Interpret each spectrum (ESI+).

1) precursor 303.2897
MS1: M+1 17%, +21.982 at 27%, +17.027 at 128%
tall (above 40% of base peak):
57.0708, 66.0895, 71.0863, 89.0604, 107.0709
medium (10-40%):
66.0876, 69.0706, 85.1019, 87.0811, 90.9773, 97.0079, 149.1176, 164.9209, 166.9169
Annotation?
Likely formula C18H38O3 ([M+H]+, ion C18H39O3+). Class: Organooxygen compounds. tR 4.7 min. CE 27.5.
Fragment ions: 57.0708 = C4H9+; 69.0706 = C5H9+; 71.0863 = C5H11+; 85.1019 = C6H13+; 87.0811 = C5H11O+; 107.0709 = C4H11O3+ loss of C14H28; 149.1176 = C7H17O3+ loss of C11H22
Ranked candidates for C18H38O3 [M+H]+: 2-(2-tetradecoxyethoxy)ethanol, CCCCCCCCCCCCCCOCCOCCO, p=0.49; not listed, p=0.51

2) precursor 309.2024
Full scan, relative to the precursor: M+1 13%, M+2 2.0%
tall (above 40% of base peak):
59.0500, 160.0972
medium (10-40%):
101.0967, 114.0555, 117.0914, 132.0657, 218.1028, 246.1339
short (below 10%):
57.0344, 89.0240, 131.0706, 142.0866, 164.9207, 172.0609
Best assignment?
Composition C13H29N2O6+; not identified further. Another ion of the same compound would help confirm this. tR 0.9 min. CE 27.5.
Fragment ions: 57.0344 = C3H5O+; 59.0500 = C3H7O+; 89.0240 = C3H5O3+; 101.0967 = C6H13O+; 114.0555 = C5H8NO2+ loss of C8H21NO4; 117.0914 = C6H13O2+ loss of C7H16N2O4; 131.0706 = C6H11O3+ loss of C7H18N2O3; 132.0657 = C5H10NO3+ loss of C8H19NO3; 142.0866 = C7H12NO2+ loss of C6H17NO4; 160.0972 = C7H14NO3+ loss of C6H15NO3; 246.1339 = C11H20NO5+ loss of C2H9NO

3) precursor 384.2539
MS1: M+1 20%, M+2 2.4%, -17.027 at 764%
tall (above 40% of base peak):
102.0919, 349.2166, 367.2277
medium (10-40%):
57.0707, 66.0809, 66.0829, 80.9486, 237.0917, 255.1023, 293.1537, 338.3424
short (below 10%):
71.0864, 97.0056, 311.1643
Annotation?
Composition C24H34NO3+; not identified further. tR 4.1 min. CE 27.5.
Fragment ions: 57.0707 = C4H9+; 71.0864 = C5H11+; 255.1023 = C16H15O3+ loss of C8H19N; 349.2166 = C24H29O2+ loss of H2O + NH3; 367.2277 = C24H31O3+ loss of NH3

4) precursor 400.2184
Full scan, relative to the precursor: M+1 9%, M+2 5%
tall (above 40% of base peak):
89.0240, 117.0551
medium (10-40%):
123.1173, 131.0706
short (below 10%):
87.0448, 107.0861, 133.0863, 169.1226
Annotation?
Likely formula C16H30O10 ([M+NH4]+, ion C16H34NO10+). Class: Carboxylic acids and derivatives. tR 0.9 min. CE 27.5.
Fragment ions: 87.0448 = C4H7O2+; 89.0240 = C3H5O3+; 107.0861 = C8H11+; 117.0551 = C5H9O3+; 123.1173 = C9H15+; 131.0706 = C6H11O3+; 133.0863 = C6H13O3+; 169.1226 = C10H17O2+
Ranked candidates for C16H30O10 [M+NH4]+: CCOC(=O)OCCOCCOCCOCCOCCOC(=O)OCC (in silico), p=0.09; COC(=O)COCCOCCOCCOCCOCCOCC(=O)OC, p=0.08; not listed, p=0.83

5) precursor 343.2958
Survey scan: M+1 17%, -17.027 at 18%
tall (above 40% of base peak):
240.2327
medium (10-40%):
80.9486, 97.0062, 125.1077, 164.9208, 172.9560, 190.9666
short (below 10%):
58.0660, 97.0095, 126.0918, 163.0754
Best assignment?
Composition C19H39N2O3+; not identified further. Class: Carboxylic acids and derivatives. tR 1.1 min. CE 27.5.
Fragment ions: 58.0660 = C3H8N+; 125.1077 = C7H13N2+; 126.0918 = C7H12NO+; 163.0754 = C10H11O2+ loss of C9H28N2O; 240.2327 = C15H30NO+ loss of C4H9NO2

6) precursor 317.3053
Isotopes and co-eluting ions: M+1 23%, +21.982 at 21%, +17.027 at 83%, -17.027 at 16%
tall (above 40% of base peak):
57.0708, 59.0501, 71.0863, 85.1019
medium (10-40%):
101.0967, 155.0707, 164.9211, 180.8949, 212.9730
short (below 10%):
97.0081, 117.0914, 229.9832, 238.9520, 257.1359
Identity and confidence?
Likely formula C19H40O3 ([M+H]+, ion C19H41O3+). Class: Organooxygen compounds. tR 5.2 min. CE 27.5.
Fragment ions: 57.0708 = C4H9+; 59.0501 = C3H7O+; 71.0863 = C5H11+; 85.1019 = C6H13+; 101.0967 = C6H13O+; 117.0914 = C6H13O2+

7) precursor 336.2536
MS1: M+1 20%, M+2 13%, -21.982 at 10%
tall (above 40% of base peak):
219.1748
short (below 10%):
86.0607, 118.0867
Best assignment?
Composition C20H34NO3+; not identified further. tR 0.9 min. CE 27.5.
Fragment ions: 86.0607 = C4H8NO+; 118.0867 = C5H12NO2+; 219.1748 = C15H23O+ loss of C5H11NO2

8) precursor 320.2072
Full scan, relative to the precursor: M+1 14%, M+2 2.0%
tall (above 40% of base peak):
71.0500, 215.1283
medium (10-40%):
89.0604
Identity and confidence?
Composition C15H30NO6+; not identified further. tR 1.4 min. CE 27.5.
Fragment ions: 71.0500 = C4H7O+; 89.0604 = C4H9O2+; 215.1283 = C11H19O4+ loss of C4H11NO2

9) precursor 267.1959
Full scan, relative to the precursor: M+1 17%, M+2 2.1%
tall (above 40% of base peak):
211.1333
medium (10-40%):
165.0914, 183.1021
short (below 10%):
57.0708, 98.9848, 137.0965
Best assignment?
Composition C16H27O3+; not identified further. tR 1.5 min. CE 27.5.
Fragment ions: 57.0708 = C4H9+; 137.0965 = C9H13O+ loss of C7H14O2; 165.0914 = C10H13O2+ loss of C6H14O; 183.1021 = C10H15O3+ loss of C6H12; 211.1333 = C12H19O3+ loss of C4H8

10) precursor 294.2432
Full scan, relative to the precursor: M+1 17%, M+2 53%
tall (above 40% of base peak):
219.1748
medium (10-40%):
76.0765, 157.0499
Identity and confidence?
Likely formula C18H31NO2 ([M+H]+, ion C18H32NO2+). Class: Benzene and substituted derivatives. tR 0.9 min. CE 27.5.
Fragment ions: 76.0765 = C3H10NO+; 219.1748 = C15H23O+ loss of C3H9NO

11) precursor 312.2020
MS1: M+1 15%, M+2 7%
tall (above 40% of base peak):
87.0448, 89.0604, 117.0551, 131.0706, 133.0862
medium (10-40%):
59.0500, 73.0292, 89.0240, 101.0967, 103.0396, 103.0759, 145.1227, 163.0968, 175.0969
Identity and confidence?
Likely formula C13H26O7 ([M+NH4]+, ion C13H30NO7+). tR 0.9 min. CE 27.5.
Fragment ions: 59.0500 = C3H7O+; 73.0292 = C3H5O2+; 87.0448 = C4H7O2+; 89.0240 = C3H5O3+; 89.0604 = C4H9O2+; 101.0967 = C6H13O+; 103.0396 = C4H7O3+; 103.0759 = C5H11O2+; 117.0551 = C5H9O3+ loss of C8H21NO4; 131.0706 = C6H11O3+ loss of C7H19NO4; 133.0862 = C6H13O3+ loss of C7H17NO4; 145.1227 = C8H17O2+ loss of C5H13NO5; 163.0968 = C7H15O4+ loss of C6H15NO3

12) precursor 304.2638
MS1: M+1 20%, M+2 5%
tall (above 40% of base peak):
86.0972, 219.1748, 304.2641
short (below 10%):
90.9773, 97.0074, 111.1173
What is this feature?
Likely formula C20H33NO ([M+H]+, ion C20H34NO+). tR 1.8 min. CE 27.5.
Fragment ions: 86.0972 = C5H12N+; 111.1173 = C8H15+ loss of C12H19NO; 219.1748 = C15H23O+ loss of C5H11N; 304.2641 = C20H34NO+ precursor
Ranked candidates for C20H33NO [M+H]+: CC(C)(C)CC(C)(C)c1ccc(O)c(CN2CCCCC2)c1, p=0.10; 2,4-ditert-butyl-6-(piperidin-1-ylmethyl)phenol, CC(C)(C)c1cc(CN2CCCCC2)c(O)c(C(C)(C)C)c1, p=0.05; 2,6-ditert-butyl-4-(piperidin-1-ylmethyl)phenol, CC(C)(C)c1cc(CN2CCCCC2)cc(C(C)(C)C)c1O, p=0.04; not listed, p=0.81

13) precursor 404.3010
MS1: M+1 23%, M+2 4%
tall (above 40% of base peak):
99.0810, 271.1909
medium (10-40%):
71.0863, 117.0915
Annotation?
Composition C21H42NO6+; not identified further. tR 3.9 min. CE 27.5.
Fragment ions: 71.0863 = C5H11+; 99.0810 = C6H11O+; 117.0915 = C6H13O2+; 271.1909 = C15H27O4+ loss of C6H15NO2

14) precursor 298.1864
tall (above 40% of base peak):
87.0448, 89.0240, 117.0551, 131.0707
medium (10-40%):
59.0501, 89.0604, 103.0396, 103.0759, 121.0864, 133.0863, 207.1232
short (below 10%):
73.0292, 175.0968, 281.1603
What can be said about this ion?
Likely formula C12H24O7 ([M+NH4]+, ion C12H28NO7+). tR 0.9 min. CE 27.5.
Fragment ions: 59.0501 = C3H7O+; 73.0292 = C3H5O2+; 87.0448 = C4H7O2+; 89.0240 = C3H5O3+; 89.0604 = C4H9O2+; 103.0396 = C4H7O3+ loss of C8H21NO4; 103.0759 = C5H11O2+ loss of C7H17NO5; 117.0551 = C5H9O3+ loss of C7H19NO4; 121.0864 = C5H13O3+ loss of C7H15NO4; 131.0707 = C6H11O3+ loss of C6H17NO4; 133.0863 = C6H13O3+ loss of C6H15NO4; 207.1232 = C9H19O5+ loss of C3H9NO2; 281.1603 = C12H25O7+ loss of NH3

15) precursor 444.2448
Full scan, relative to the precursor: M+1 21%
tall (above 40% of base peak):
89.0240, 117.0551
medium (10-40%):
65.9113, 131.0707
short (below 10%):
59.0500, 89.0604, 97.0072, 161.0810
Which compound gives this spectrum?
Likely formula C18H34O11 ([M+NH4]+, ion C18H38NO11+). Class: Carboxylic acids and derivatives. tR 0.9 min. CE 27.5.
Fragment ions: 59.0500 = C3H7O+; 89.0240 = C3H5O3+; 89.0604 = C4H9O2+; 117.0551 = C5H9O3+; 131.0707 = C6H11O3+; 161.0810 = C7H13O4+

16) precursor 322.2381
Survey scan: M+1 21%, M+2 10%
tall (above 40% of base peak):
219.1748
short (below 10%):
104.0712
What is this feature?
Composition C19H32NO3+; not identified further. tR 0.9 min. CE 27.5.
Fragment ions: 104.0712 = C4H10NO2+; 219.1748 = C15H23O+ loss of C4H9NO2

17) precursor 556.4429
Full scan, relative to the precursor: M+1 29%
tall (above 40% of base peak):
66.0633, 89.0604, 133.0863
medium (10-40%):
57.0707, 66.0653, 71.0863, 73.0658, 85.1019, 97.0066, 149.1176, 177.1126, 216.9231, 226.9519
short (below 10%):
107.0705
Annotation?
Likely formula C28H58O9 ([M+NH4]+, ion C28H62NO9+). Class: Organooxygen compounds. tR 2.8 min. CE 27.5.
Fragment ions: 57.0707 = C4H9+; 71.0863 = C5H11+; 73.0658 = C4H9O+; 85.1019 = C6H13+; 89.0604 = C4H9O2+; 107.0705 = C4H11O3+; 133.0863 = C6H13O3+; 149.1176 = C7H17O3+; 177.1126 = C8H17O4+
Ranked candidates for C28H58O9 [M+NH4]+: Octaethylene glycol monododecyl ether, CCCCCCCCCCCCOCCOCCOCCOCCOCCOCCOCCOCCO, p=0.46; CCCCCCOCCOCCOCCOCCOCCOCCOCCOCCOCCCCCC, p=0.05; not listed, p=0.49

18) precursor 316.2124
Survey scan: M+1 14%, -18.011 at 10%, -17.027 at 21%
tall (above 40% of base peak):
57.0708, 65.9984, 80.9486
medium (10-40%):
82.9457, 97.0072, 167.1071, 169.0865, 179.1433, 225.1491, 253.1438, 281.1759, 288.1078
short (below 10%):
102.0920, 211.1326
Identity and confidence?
Composition C16H30NO5+; not identified further. tR 1.4 min. CE 27.5.
Fragment ions: 57.0708 = C4H9+; 167.1071 = C10H15O2+ loss of C6H15NO3; 169.0865 = C9H13O3+ loss of C7H17NO2; 179.1433 = C12H19O+ loss of C4H11NO4; 225.1491 = C13H21O3+ loss of C3H9NO2; 253.1438 = C14H21O4+ loss of C2H9NO; 281.1759 = C16H25O4+ loss of H2O + NH3

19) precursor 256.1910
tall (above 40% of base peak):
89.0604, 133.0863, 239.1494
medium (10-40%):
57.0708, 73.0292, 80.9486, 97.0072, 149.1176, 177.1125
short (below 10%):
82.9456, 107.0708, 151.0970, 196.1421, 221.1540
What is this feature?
Composition C14H26NO3+; not identified further. tR 1.1 min. CE 27.5.
Fragment ions: 57.0708 = C4H9+ loss of C10H17NO3; 73.0292 = C3H5O2+ loss of C11H21NO; 107.0708 = C4H11O3+ loss of C10H15N; 149.1176 = C7H17O3+ loss of C7H9N; 221.1540 = C14H21O2+ loss of H2O + NH3

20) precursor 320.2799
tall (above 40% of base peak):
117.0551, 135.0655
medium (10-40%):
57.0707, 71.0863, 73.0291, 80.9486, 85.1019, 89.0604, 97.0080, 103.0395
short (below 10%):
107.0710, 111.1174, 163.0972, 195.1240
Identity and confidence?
Likely formula C17H34O4 ([M+NH4]+, ion C17H38NO4+). tR 3.2 min. CE 27.5.
Fragment ions: 57.0707 = C4H9+; 71.0863 = C5H11+; 73.0291 = C3H5O2+; 85.1019 = C6H13+; 103.0395 = C4H7O3+; 107.0710 = C4H11O3+; 111.1174 = C8H15+; 117.0551 = C5H9O3+; 135.0655 = C5H11O4+ loss of C12H27N; 163.0972 = C7H15O4+ loss of C10H23N
Ranked candidates for C17H34O4 [M+NH4]+: dodecyl 2-(2-methoxyethoxy)acetate, CCCCCCCCCCCCOC(=O)COCCOC, p=0.16; not listed, p=0.84

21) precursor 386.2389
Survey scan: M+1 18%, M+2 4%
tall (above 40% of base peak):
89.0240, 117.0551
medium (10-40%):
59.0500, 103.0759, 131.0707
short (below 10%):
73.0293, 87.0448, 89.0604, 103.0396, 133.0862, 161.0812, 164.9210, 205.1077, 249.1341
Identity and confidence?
Likely formula C16H32O9 ([M+NH4]+, ion C16H36NO9+). Class: Carboxylic acids and derivatives. tR 0.9 min. CE 27.5.
Fragment ions: 59.0500 = C3H7O+; 73.0293 = C3H5O2+; 87.0448 = C4H7O2+; 89.0240 = C3H5O3+; 89.0604 = C4H9O2+; 103.0396 = C4H7O3+; 103.0759 = C5H11O2+; 117.0551 = C5H9O3+; 131.0707 = C6H11O3+; 133.0862 = C6H13O3+; 161.0812 = C7H13O4+; 205.1077 = C9H17O5+ loss of C7H19NO4
Ranked candidates for C16H32O9 [M+NH4]+: CCOC(=O)COCCOCCOCCOCCOCCOCCO, p=0.07; COCCOCCOCCOCCOCCOCCOCCC(=O)O, p=0.05; CCOC(=O)OCCOCCOCCOCCOCCOCCOC, p=0.03; not listed, p=0.85

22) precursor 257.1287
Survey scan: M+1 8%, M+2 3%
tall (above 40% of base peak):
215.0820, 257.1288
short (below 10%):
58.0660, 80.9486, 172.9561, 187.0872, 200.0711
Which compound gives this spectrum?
Composition C15H17N2O2+; not identified further. tR 1.0 min. CE 27.5.
Fragment ions: 58.0660 = C3H8N+ loss of C12H9NO2; 187.0872 = C11H11N2O+ loss of C4H6O; 200.0711 = C12H10NO2+ loss of C3H7N; 215.0820 = C12H11N2O2+ loss of C3H6; 257.1288 = C15H17N2O2+ precursor

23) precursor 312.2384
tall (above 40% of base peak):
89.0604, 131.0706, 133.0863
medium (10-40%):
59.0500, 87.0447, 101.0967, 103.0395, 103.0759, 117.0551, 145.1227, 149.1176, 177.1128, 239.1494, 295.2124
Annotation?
Likely formula C14H30O6 ([M+NH4]+, ion C14H34NO6+). tR 0.9 min. CE 27.5.
Fragment ions: 59.0500 = C3H7O+; 87.0447 = C4H7O2+; 89.0604 = C4H9O2+; 101.0967 = C6H13O+; 103.0395 = C4H7O3+; 103.0759 = C5H11O2+; 117.0551 = C5H9O3+ loss of C9H25NO3; 131.0706 = C6H11O3+ loss of C8H23NO3; 133.0863 = C6H13O3+ loss of C8H21NO3; 145.1227 = C8H17O2+ loss of C6H17NO4; 149.1176 = C7H17O3+ loss of C7H17NO3; 239.1494 = C10H23O6+ loss of C4H11N; 295.2124 = C14H31O6+ loss of NH3
Ranked candidates for C14H30O6 [M+NH4]+: 2-[2-[2-[2-(2-butoxyethoxy)ethoxy]ethoxy]ethoxy]ethanol, CCCCOCCOCCOCCOCCOCCO, p=0.44; not listed, p=0.56

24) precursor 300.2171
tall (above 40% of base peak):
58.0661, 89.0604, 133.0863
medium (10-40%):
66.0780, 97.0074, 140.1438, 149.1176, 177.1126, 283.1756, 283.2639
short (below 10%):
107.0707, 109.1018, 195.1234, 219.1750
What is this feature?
Composition C16H30NO4+; not identified further. tR 1.0 min. CE 27.5.
Fragment ions: 107.0707 = C4H11O3+ loss of C12H19NO; 109.1018 = C8H13+ loss of C8H17NO4; 149.1176 = C7H17O3+ loss of C9H13NO; 219.1750 = C15H23O+ loss of CH7NO3

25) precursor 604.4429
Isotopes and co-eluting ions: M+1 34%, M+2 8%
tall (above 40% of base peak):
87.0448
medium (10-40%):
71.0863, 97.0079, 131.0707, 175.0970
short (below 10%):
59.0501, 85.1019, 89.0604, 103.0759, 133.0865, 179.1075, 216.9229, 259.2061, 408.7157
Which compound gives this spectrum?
Likely formula C32H58O9 ([M+NH4]+, ion C32H62NO9+). tR 3.0 min. CE 27.5.
Fragment ions: 59.0501 = C3H7O+; 71.0863 = C5H11+; 85.1019 = C6H13+; 87.0448 = C4H7O2+; 103.0759 = C5H11O2+; 131.0707 = C6H11O3+; 175.0970 = C8H15O4+; 179.1075 = C11H15O2+; 259.2061 = C18H27O+

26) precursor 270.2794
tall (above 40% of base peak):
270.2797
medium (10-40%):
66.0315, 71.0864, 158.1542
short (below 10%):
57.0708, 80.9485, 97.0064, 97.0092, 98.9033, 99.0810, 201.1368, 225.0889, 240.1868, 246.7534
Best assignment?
Composition C17H36NO+; not identified further. tR 4.0 min. CE 27.5.
Fragment ions: 57.0708 = C4H9+; 71.0864 = C5H11+ loss of C12H25NO; 99.0810 = C6H11O+ loss of C11H25N; 158.1542 = C9H20NO+ loss of C8H16; 270.2797 = C17H36NO+ precursor

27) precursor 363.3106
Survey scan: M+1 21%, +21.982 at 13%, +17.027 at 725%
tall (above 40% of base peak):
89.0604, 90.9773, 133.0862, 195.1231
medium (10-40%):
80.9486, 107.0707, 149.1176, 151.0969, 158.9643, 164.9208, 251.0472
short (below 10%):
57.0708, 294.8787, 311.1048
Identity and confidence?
Likely formula C20H42O5 ([M+H]+, ion C20H43O5+). tR 2.5 min. CE 27.5.
Fragment ions: 57.0708 = C4H9+; 107.0707 = C4H11O3+; 149.1176 = C7H17O3+; 151.0969 = C6H15O4+; 195.1231 = C8H19O5+ loss of C12H24
Ranked candidates for C20H42O5 [M+H]+: 3,6,9,12-Tetraoxatetracosan-1-ol, CCCCCCCCCCCCOCCOCCOCCOCCO, p=0.30; 2-[2-[2-[2-(3-methylundecoxy)ethoxy]ethoxy]ethoxy]ethanol, CCCCCCCCC(C)CCOCCOCCOCCOCCO, p=0.03; 2-[2-[2-(2-dodecan-2-yloxyethoxy)ethoxy]ethoxy]ethanol, CCCCCCCCCCC(C)OCCOCCOCCOCCO, p=0.03; not listed, p=0.64

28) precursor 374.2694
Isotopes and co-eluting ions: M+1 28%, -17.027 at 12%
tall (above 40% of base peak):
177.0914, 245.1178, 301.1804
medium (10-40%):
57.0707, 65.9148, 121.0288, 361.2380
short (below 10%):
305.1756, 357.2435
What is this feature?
Likely formula C23H32O3 ([M+NH4]+, ion C23H36NO3+). tR 4.0 min. CE 27.5.
Fragment ions: 57.0707 = C4H9+; 121.0288 = C7H5O2+; 177.0914 = C11H13O2+ loss of C12H23NO; 245.1178 = C15H17O3+ loss of C8H19N; 301.1804 = C19H25O3+ loss of C4H11N; 357.2435 = C23H33O3+ loss of NH3

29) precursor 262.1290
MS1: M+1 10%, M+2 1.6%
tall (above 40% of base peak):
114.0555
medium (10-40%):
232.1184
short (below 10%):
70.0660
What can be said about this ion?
Composition C11H20NO6+; not identified further. tR 1.0 min. CE 27.5.
Fragment ions: 70.0660 = C4H8N+ loss of C7H12O6; 114.0555 = C5H8NO2+ loss of C6H12O4; 232.1184 = C10H18NO5+ loss of CH2O

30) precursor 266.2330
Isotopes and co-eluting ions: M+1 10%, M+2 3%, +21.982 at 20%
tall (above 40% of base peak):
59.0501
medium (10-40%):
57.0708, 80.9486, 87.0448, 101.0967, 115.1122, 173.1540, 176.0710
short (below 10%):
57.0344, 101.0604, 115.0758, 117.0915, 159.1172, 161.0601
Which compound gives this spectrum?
Likely formula C13H28O4 ([M+NH4]+, ion C13H32NO4+). tR 1.0 min. CE 27.5.
Fragment ions: 57.0344 = C3H5O+; 57.0708 = C4H9+; 59.0501 = C3H7O+; 87.0448 = C4H7O2+ loss of C9H25NO2; 101.0604 = C5H9O2+ loss of C8H23NO2; 101.0967 = C6H13O+ loss of C7H19NO3; 115.0758 = C6H11O2+ loss of C7H21NO2; 115.1122 = C7H15O+ loss of C6H17NO3; 117.0915 = C6H13O2+ loss of C7H19NO2; 173.1540 = C10H21O2+ loss of C3H11NO2
Ranked candidates for C13H28O4 [M+NH4]+: Tri(propylene glycol) butyl ether, CCCCOCC(C)OCC(C)OCC(C)O, p=0.16; 3-[3-(3-butoxypropoxy)propoxy]propan-1-ol, CCCCOCCCOCCCOCCCO, p=0.14; 2-[2-(2-butoxypropoxy)propoxy]propan-1-ol, CCCCOC(C)COC(C)COC(C)CO, p=0.03; not listed, p=0.67

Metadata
Organism or sample type: Homo sapiens
Mass spectrometer: Thermo Q Exactive Orbitrap
Sample metadata: strain: TERT-hWA; method: hexane phase; reversed phase C18; positive mode; extract: hexane phase; treatment: adipogenic differentiation cocktail; time: day 12; material: Adipocyte spheroids
Title: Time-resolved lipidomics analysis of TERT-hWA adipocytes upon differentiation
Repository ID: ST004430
